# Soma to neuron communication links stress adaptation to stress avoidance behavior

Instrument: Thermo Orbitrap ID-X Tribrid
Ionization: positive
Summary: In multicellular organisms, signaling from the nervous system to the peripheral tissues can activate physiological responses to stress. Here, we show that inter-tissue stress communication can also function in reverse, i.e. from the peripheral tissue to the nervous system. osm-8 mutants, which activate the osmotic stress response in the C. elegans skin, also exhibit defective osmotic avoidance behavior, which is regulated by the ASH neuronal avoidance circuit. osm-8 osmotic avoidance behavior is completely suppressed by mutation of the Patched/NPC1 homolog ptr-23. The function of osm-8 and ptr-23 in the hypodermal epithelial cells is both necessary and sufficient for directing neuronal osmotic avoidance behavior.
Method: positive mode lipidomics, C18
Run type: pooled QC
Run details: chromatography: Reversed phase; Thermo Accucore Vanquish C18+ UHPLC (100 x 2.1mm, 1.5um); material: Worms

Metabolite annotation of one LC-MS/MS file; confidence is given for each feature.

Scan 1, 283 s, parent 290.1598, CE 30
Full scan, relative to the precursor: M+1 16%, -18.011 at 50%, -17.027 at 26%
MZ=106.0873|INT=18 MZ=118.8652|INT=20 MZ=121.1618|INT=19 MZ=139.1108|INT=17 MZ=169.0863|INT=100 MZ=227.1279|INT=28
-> Ion formula C13H24NO6+; adduct and structure open.
Peak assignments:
- 139.1108: C9H15O+
- 169.0863: C9H13O3+
- 227.1279: C12H19O4+ (CH5NO2 lost)

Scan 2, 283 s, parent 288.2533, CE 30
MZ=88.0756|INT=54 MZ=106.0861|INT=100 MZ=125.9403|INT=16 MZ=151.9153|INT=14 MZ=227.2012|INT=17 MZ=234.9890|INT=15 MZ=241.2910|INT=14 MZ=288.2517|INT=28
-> [M+H]+ of C16H33NO3: Lauryl diethanolamide, CCCCCCCCCCCC(=O)N(CCO)CCO, or an isomer much like it. Class: Fatty Acyls.
Ranked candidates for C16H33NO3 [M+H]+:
- Lauryl diethanolamide, CCCCCCCCCCCC(=O)N(CCO)CCO (0.15)
- none of these (0.85)
Peak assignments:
- 88.0756: C4H10NO+
- 106.0861: C4H12NO2+
- 288.2517: C16H34NO3+ (precursor)

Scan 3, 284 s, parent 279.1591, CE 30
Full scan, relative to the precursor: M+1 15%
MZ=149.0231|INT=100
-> Ion formula C16H23O4+; adduct and structure open. Class: Benzene and substituted derivatives.
Ranked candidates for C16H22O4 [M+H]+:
- Diisobutyl phthalate, CC(C)COC(=O)c1ccccc1C(=O)OCC(C)C (0.14)
- Dibutyl phthalate, CCCCOC(=O)c1ccccc1C(=O)OCCCC (0.06)
- Octyl hydrogen phthalate, CCCCCCCCOC(=O)c1ccccc1C(=O)O (0.05)
- none of these (0.75)
Peak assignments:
- 149.0231: C8H5O3+

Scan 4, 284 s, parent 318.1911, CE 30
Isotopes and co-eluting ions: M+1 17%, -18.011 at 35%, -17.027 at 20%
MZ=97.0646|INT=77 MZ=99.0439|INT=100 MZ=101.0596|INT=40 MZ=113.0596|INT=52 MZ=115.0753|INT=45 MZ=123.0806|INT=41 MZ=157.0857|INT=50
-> Tentative composition C15H28NO6+.
Peak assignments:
- 97.0646: C6H9O+
- 99.0439: C5H7O2+
- 101.0596: C5H9O2+
- 113.0596: C6H9O2+
- 115.0753: C6H11O2+
- 123.0806: C8H11O+
- 157.0857: C8H13O3+

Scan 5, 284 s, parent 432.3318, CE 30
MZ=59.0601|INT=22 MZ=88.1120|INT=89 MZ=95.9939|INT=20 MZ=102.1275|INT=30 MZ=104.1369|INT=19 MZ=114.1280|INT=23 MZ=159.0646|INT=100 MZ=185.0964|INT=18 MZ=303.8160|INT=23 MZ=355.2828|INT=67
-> Ion formula C23H46NO6+; adduct and structure open.
Peak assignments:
- 159.0646: C7H11O4+
- 185.0964: C13H13O+
- 355.2828: C21H39O4+ (C2H7NO2 lost)

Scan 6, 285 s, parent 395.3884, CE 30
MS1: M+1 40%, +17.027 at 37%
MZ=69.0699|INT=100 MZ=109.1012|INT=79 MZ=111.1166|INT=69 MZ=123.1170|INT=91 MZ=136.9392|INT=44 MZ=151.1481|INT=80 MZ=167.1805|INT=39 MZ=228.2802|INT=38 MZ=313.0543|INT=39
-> Ion formula C26H51O2+; adduct and structure open.
Peak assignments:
- 69.0699: C5H9+
- 109.1012: C8H13+
- 111.1166: C8H15+
- 123.1170: C9H15+
- 151.1481: C11H19+

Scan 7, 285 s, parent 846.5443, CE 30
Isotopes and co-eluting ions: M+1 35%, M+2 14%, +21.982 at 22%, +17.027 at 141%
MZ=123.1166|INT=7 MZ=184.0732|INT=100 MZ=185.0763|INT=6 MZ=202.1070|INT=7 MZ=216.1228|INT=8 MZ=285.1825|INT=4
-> Unassigned.

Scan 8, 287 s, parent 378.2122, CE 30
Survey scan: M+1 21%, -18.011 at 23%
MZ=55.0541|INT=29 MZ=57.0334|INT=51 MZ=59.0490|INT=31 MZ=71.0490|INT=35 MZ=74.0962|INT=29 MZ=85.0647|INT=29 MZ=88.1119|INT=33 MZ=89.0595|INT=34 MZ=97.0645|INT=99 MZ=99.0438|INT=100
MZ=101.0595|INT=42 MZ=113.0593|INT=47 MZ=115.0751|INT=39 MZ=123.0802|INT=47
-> Ion formula C17H32NO8+; adduct and structure open.
Peak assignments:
- 55.0541: C4H7+
- 57.0334: C3H5O+
- 59.0490: C3H7O+
- 71.0490: C4H7O+
- 85.0647: C5H9O+
- 89.0595: C4H9O2+
- 97.0645: C6H9O+
- 99.0438: C5H7O2+
- 101.0595: C5H9O2+
- 113.0593: C6H9O2+
- 115.0751: C6H11O2+
- 123.0802: C8H11O+

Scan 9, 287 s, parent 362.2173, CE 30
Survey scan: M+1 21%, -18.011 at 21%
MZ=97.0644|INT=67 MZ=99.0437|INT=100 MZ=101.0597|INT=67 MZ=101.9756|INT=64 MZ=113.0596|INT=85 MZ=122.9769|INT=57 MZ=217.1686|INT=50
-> Ion formula C17H32NO7+; adduct and structure open.
Ranked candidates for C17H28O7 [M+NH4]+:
- [6-oxo-6-(2-prop-2-enoyloxyethoxy)hexyl] 6-hydroxyhexanoate, C=CC(=O)OCCOC(=O)CCCCCOC(=O)CCCCCO (0.11)
- C=CC(=O)OCCCOC(C1COC(C)(C)O1)C1COC(C)(C)O1 (0.04)
- none of these (0.85)
Peak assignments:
- 97.0644: C6H9O+
- 99.0437: C5H7O2+
- 101.0597: C5H9O2+
- 113.0596: C6H9O2+

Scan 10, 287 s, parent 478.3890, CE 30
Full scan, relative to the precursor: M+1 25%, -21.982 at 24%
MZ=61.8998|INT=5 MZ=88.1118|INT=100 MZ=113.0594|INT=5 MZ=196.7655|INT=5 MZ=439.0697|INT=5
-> Ion formula C29H52NO4+; adduct and structure open. Class: Steroids and steroid derivatives.
Peak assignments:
- 88.1118: C5H14N+
- 113.0594: C6H9O2+

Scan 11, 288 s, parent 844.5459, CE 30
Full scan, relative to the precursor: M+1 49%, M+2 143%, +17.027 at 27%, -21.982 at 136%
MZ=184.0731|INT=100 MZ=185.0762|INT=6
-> Ion formula C46H80NNaO9P+; adduct and structure open. Class: Glycerophospholipids. Another ion of the same compound would help confirm this.

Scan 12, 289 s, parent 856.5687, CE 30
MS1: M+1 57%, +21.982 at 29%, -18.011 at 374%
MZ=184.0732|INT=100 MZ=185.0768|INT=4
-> No confident match or formula.

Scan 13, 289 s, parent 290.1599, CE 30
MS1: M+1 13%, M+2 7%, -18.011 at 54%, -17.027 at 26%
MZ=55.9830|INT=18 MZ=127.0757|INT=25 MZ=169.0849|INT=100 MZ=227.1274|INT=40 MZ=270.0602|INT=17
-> Ion formula C13H24NO6+; adduct and structure open.
Ranked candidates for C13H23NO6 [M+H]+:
- diethyl 2-[(2S)-4-methyl-1-nitropentan-2-yl]propanedioate, CCOC(=O)C(C(=O)OCC)C(CC(C)C)C[N+](=O)[O-] (0.18)
- none of these (0.82)
Peak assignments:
- 127.0757: C7H11O2+
- 169.0849: C9H13O3+
- 227.1274: C12H19O4+ (CH5NO2 lost)

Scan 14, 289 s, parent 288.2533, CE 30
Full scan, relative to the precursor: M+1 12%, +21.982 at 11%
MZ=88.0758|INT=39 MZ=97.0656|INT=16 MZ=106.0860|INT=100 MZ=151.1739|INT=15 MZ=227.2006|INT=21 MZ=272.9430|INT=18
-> [M+H]+ of C16H33NO3: Lauryl diethanolamide, CCCCCCCCCCCC(=O)N(CCO)CCO, or an isomer much like it. Class: Fatty Acyls.
Ranked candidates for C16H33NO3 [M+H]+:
- Lauryl diethanolamide, CCCCCCCCCCCC(=O)N(CCO)CCO (0.15)
- none of these (0.85)
Peak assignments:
- 88.0758: C4H10NO+
- 106.0860: C4H12NO2+
- 227.2006: C14H27O2+ (C2H7NO lost)

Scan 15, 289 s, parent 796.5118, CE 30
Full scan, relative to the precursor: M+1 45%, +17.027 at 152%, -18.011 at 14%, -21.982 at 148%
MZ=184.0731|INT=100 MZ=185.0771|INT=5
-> Ion formula C43H75NO10P+; adduct and structure open. Class: Glycerophospholipids.
Ranked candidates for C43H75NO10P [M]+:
- CCCc1cc(C)c(CCCCCCCCC(=O)OCC(COP(=O)(O)OCC[N+](C)(C)C)OC(=O)CCCCCCCCc2oc(CCC)c(C)c2C)o1 (in silico) (0.06)
- CCCc1cc(C)c(CCCCCCCCC(=O)OC(COC(=O)CCCCCCCCc2oc(CCC)c(C)c2C)COP(=O)(O)OCC[N+](C)(C)C)o1 (in silico) (0.05)
- none of these (0.89)
Peak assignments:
- 184.0731: C5H15NO4P+

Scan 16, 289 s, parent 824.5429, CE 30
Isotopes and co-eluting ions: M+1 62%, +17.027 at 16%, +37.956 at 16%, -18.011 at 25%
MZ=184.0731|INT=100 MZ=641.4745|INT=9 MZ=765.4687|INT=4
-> Ion formula C45H79NO10P+; adduct and structure open. Class: Glycerophospholipids.
Peak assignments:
- 184.0731: C5H15NO4P+
- 641.4745: C33H70O9P+
- 765.4687: C42H70O10P+ (C3H9N lost)

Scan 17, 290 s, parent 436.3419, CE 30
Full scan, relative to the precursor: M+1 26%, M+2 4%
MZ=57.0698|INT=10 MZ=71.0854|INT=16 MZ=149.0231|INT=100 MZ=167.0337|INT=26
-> C26H46NO4+; most likely C26H42O4 as [M+NH4]+. No structure assigned. Class: Benzene and substituted derivatives.
Peak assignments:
- 57.0698: C4H9+
- 71.0854: C5H11+
- 149.0231: C8H5O3+
- 167.0337: C8H7O4+

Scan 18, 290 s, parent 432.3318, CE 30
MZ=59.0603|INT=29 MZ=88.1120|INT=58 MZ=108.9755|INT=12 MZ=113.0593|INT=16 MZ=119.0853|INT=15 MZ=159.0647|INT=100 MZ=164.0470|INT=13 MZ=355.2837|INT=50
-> Ion formula C23H46NO6+; adduct and structure open.
Peak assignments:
- 113.0593: C6H9O2+
- 119.0853: C9H11+
- 159.0647: C7H11O4+
- 164.0470: C9H8O3+•
- 355.2837: C21H39O4+ (C2H7NO2 lost)

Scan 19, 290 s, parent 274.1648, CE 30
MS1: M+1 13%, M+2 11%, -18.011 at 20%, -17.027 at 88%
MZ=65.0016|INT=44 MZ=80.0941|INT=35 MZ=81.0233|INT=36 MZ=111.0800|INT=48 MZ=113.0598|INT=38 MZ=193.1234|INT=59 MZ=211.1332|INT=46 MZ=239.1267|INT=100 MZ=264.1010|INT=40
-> C13H24NO5+; most likely C13H20O5 as [M+NH4]+. No structure assigned.
Peak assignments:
- 65.0016: C4HO+
- 111.0800: C7H11O+
- 113.0598: C6H9O2+
- 211.1332: C12H19O3+ (CH5NO2 lost)
- 239.1267: C13H19O4+ (H2O + NH3 lost)

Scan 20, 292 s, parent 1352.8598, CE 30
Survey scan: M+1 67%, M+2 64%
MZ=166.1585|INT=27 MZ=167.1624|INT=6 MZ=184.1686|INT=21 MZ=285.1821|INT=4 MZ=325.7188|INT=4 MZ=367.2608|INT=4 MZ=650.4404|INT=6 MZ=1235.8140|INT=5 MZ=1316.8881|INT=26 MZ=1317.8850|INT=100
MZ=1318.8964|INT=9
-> Unknown.

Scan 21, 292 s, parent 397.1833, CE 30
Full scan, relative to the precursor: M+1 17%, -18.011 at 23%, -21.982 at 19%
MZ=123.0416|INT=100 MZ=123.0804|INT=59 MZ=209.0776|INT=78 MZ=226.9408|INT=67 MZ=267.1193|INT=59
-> No annotation.

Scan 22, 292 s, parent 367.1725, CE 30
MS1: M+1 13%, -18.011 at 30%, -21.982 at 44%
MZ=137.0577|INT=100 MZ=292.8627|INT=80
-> Ion formula C17H28NaO7+; adduct and structure open. Another ion of the same compound would help confirm this.
Peak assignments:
- 137.0577: C6H10NaO2+

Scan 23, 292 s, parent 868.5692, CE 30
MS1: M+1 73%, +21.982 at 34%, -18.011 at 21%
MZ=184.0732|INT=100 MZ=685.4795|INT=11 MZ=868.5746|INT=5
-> Unassigned.

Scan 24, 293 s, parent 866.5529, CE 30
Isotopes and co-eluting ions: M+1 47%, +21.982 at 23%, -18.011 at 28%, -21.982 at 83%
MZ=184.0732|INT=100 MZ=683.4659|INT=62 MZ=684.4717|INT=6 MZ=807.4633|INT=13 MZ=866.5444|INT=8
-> No confident match or formula.

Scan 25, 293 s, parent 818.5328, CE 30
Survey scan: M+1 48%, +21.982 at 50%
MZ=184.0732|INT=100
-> [M+H]+ of PC 38:8;O, C46H76NO9P.
Peak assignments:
- 184.0732: C5H15NO4P+

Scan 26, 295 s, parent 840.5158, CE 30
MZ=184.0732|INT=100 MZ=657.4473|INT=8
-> Ion formula C46H76NNaO9P+; adduct and structure open. Class: Glycerophospholipids. Another ion of the same compound would help confirm this.

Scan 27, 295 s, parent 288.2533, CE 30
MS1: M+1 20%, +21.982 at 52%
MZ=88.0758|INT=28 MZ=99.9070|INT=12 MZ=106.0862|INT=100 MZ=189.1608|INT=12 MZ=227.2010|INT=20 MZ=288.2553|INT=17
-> [M+H]+ of C16H33NO3: Lauryl diethanolamide, CCCCCCCCCCCC(=O)N(CCO)CCO, or an isomer much like it. Class: Fatty Acyls.
Ranked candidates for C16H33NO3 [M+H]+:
- Lauryl diethanolamide, CCCCCCCCCCCC(=O)N(CCO)CCO (0.16)
- none of these (0.84)
Peak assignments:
- 88.0758: C4H10NO+
- 106.0862: C4H12NO2+
- 227.2010: C14H27O2+ (C2H7NO lost)
- 288.2553: C16H34NO3+ (precursor)

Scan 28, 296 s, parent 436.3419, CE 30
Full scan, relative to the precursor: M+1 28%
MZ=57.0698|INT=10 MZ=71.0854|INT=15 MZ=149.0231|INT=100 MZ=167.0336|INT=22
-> C26H46NO4+; most likely C26H42O4 as [M+NH4]+. No structure assigned.
Peak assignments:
- 57.0698: C4H9+
- 71.0854: C5H11+
- 149.0231: C8H5O3+
- 167.0336: C8H7O4+

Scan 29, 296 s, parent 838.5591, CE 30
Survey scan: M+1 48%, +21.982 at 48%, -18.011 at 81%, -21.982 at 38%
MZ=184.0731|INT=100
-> Ion formula C46H81NO10P+; adduct and structure open. Class: Glycerophospholipids.
Peak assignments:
- 184.0731: C5H15NO4P+

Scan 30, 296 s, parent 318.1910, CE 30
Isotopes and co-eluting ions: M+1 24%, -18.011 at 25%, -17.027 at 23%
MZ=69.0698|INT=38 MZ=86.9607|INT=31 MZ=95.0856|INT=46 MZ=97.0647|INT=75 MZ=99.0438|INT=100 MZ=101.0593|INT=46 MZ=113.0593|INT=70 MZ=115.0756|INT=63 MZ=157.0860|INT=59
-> Tentative composition C15H28NO6+.
Peak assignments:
- 69.0698: C5H9+
- 95.0856: C7H11+
- 97.0647: C6H9O+
- 99.0438: C5H7O2+
- 101.0593: C5H9O2+
- 113.0593: C6H9O2+
- 115.0756: C6H11O2+
- 157.0860: C8H13O3+

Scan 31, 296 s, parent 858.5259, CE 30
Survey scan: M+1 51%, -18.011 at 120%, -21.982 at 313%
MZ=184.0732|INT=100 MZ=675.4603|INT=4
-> Ion formula C46H78NNaO10P+; adduct and structure open. Class: Glycerophospholipids. Another ion of the same compound would help confirm this.

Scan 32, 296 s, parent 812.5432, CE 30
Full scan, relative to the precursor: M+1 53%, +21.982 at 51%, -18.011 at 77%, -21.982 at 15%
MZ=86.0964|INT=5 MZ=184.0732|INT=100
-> Ion formula C44H79NO10P+; adduct and structure open. Class: Glycerophospholipids.
Peak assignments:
- 86.0964: C5H12N+
- 184.0732: C5H15NO4P+

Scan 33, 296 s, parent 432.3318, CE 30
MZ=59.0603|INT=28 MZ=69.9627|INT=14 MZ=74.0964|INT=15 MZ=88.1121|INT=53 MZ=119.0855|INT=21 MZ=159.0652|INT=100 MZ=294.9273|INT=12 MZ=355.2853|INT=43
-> Ion formula C23H46NO6+; adduct and structure open.
Peak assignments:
- 119.0855: C9H11+
- 159.0652: C7H11O4+
